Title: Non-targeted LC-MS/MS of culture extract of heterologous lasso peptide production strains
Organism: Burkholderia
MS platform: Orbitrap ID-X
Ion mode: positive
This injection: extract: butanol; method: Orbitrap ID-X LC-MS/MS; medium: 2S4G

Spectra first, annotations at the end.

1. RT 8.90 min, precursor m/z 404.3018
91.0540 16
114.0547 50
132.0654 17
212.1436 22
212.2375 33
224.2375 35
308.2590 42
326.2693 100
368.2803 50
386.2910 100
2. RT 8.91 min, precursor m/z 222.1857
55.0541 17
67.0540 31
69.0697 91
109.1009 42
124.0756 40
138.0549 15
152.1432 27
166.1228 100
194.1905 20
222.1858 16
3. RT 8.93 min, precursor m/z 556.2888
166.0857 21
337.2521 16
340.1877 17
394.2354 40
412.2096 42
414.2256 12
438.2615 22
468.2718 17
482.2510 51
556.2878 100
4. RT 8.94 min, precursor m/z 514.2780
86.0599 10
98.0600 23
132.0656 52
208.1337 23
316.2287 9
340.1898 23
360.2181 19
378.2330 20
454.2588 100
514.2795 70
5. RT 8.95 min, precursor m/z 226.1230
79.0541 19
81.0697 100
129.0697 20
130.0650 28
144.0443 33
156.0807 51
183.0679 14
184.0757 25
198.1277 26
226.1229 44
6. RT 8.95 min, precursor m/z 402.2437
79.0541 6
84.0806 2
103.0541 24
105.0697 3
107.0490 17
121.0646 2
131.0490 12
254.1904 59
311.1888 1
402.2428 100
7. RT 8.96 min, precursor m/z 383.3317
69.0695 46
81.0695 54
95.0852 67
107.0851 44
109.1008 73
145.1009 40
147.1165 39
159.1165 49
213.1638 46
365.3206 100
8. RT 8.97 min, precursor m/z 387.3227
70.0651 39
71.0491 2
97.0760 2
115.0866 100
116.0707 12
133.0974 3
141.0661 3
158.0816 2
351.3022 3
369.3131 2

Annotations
1 (404.3018): Best ion formula, uncertain: C21H42NO6+.
Annotated peaks: 91.0540 C7H7+ | 114.0547 C5H8NO2+ | 132.0654 C5H10NO3+ | 212.1436 C15H18N+ | 212.2375 C14H30N+ | 224.2375 C15H30N+ | 308.2590 C19H34NO2+ loss of C2H8O4 | 326.2693 C19H36NO3+ loss of C2H6O3 | 368.2803 C21H38NO4+ loss of 2 H2O | 386.2910 C21H40NO5+ loss of H2O
Ranked candidates for C21H41NO6 [M+H]+: CCCCCCC(=O)CCCCCCCCCC(O)C(O)C(N)(CO)C(=O)O (0.14) | Mycestericin B, CCCCCCC(O)CCCCCCC=CCC(O)C(O)C(N)(CO)C(=O)O (0.11) | none of these (0.75)
2 (222.1857): Composition C14H24NO+; not identified further.
Annotated peaks: 55.0541 C4H7+ | 67.0540 C5H7+ | 69.0697 C5H9+ | 109.1009 C8H13+ | 124.0756 C7H10NO+ loss of C7H14 | 152.1432 C10H18N+ loss of C4H6O | 166.1228 C10H16NO+ loss of C4H8 | 194.1905 C13H24N+ loss of CO | 222.1858 C14H24NO+ (precursor)
3 (556.2888): Likely formula C29H43NO8 ([M+Na]+, ion C29H43NNaO8+).
Annotated peaks: 166.0857 C9H12NO2+ | 337.2521 C24H33O+ | 340.1877 C19H27NNaO3+ | 394.2354 C23H33NNaO3+ | 412.2096 C22H31NNaO5+ | 414.2256 C22H33NNaO5+ | 438.2615 C25H37NNaO4+ | 468.2718 C26H39NNaO5+ loss of C3H4O3 | 482.2510 C26H37NNaO6+ loss of C3H6O2 | 556.2878 C29H43NNaO8+ (precursor)
4 (514.2780): Likely formula C27H41NO7 ([M+Na]+, ion C27H41NNaO7+).
Annotated peaks: 86.0599 C4H8NO+ | 98.0600 C5H8NO+ | 132.0656 C5H10NO3+ | 208.1337 C12H18NO2+ | 360.2181 C21H30NO4+ | 454.2588 C27H36NO5+ loss of H5NaO2 | 514.2795 C27H41NNaO7+ (precursor)
5 (226.1230): Composition C15H16NO+; not identified further.
Annotated peaks: 79.0541 C6H7+ | 81.0697 C6H9+ | 129.0697 C10H9+ loss of C5H7NO | 130.0650 C9H8N+ loss of C6H8O | 144.0443 C9H6NO+ loss of C6H10 | 156.0807 C11H10N+ loss of C4H6O | 183.0679 C12H9NO+• | 184.0757 C12H10NO+ loss of C3H6 | 198.1277 C14H16N+ loss of CO | 226.1229 C15H16NO+ (precursor)
6 (402.2437): Best ion formula, uncertain: C27H32NO2+.
Annotated peaks: 79.0541 C6H7+ | 103.0541 C8H7+ | 105.0697 C8H9+ | 107.0490 C7H7O+ | 131.0490 C9H7O+ | 254.1904 C18H24N+ | 402.2428 C27H32NO2+ (precursor)
7 (383.3317): Composition C27H43O+; not identified further.
Annotated peaks: 69.0695 C5H9+ | 81.0695 C6H9+ | 95.0852 C7H11+ | 107.0851 C8H11+ | 109.1008 C8H13+ | 145.1009 C11H13+ | 147.1165 C11H15+ | 159.1165 C12H15+ | 213.1638 C16H21+ | 365.3206 C27H41+ loss of H2O
8 (387.3227): Formula C21H42N2O4, ion [M+H]+. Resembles 3-hydroxyhexadecanoyl ornithine (CCCCCCCCCCCCCC(O)CC(=O)NC(CCCN)C(=O)O) but not peak for peak; possibly an isomer. Chain isomers are possible.
Annotated peaks: 70.0651 C4H8N+ | 115.0866 C5H11N2O+ | 116.0707 C5H10NO2+ | 133.0974 C5H13N2O2+
